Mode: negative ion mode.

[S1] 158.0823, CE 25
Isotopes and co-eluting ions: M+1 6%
[158.082,999] (precursor), [114.092,188] (C6H12NO-), [130.087,104] (C6H12NO2-), [113.060,87] (C6H9O2-), [74.026,75]
-> Ion C7H12NO3-, likely [M-H]- of C7H13NO3; structure open. Class: Carboxylic acids and derivatives. Eluted at 37.4 min.
Candidates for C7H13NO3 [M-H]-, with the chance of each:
- 49% 2-methylbutyrylglycine, CCC(C)C(=O)NCC(=O)O
- 4% 5-formamido-2-methylpentanoic acid, CC(CCCNC=O)C(=O)O
- 4% 2-formamido-3-methylpentanoic acid, CCC(C)C(NC=O)C(=O)O
- 3% 2-formamido-4-methylpentanoic acid, CC(C)CC(NC=O)C(=O)O
- 40% something else

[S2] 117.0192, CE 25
[73.029,999] (C3H5O2-), [99.925,608], [117.019,270] (precursor), [99.009,105] (C4H3O3-)
-> Ion C4H5O4-, likely [M-H]- of C4H6O4; structure open. Eluted at 39.2 min.
Candidates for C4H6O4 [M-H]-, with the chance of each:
- 38% Succinic acid, O=C(O)CCC(=O)O
- 62% something else

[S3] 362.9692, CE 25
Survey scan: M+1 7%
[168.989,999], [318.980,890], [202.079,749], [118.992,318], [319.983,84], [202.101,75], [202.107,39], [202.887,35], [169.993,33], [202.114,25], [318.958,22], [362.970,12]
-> Unassigned. Eluted at 35.3 min.

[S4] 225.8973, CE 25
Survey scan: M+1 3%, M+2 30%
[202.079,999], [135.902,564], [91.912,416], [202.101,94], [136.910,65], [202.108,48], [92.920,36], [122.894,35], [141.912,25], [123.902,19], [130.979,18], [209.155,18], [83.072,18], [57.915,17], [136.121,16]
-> Not annotated. Eluted at 37.4 min.

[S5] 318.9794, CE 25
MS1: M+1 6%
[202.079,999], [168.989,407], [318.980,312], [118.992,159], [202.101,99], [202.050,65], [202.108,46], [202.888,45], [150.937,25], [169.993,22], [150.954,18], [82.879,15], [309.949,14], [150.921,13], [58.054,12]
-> Not annotated. Eluted at 37.9 min.

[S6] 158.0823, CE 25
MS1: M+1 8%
[158.082,999] (precursor), [114.092,250] (C6H12NO-), [81.898,77], [78.037,76]
-> Ion C7H12NO3-, likely [M-H]- of C7H13NO3; structure open. Eluted at 38.3 min.

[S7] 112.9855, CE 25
[68.995,999] (CF3-), [112.985,90] (precursor), [59.960,28], [88.044,27], [69.034,26], [99.909,25]
-> Ion C2F3O2-, likely [M-H]- of C2HF3O2; structure open. Class: Carboxylic acids and derivatives. Eluted at 37.5 min.
Candidates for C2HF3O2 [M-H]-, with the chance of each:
- 50% Trifluoroacetic acid, O=C(O)C(F)(F)F
- 10% 2,2-difluoro-2-hydroxyacetyl fluoride, O=C(F)C(O)(F)F
- 5% difluoromethyl carbonofluoridate, O=C(F)OC(F)F
- 35% something else

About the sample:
Organism or sample type: Homo sapiens
Mass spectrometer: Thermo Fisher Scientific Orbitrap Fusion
Extract: methanol
Material: infant stool
Clinical group: maternal vitamin D deficient (25-D <20 ng/mL)
Sample: vitamin d status: Low; chromatography: Reversed phase; Phenomenex Luna C18 (100 mm x 1 mm, 3-micron, 100 angstrom Pore)
Data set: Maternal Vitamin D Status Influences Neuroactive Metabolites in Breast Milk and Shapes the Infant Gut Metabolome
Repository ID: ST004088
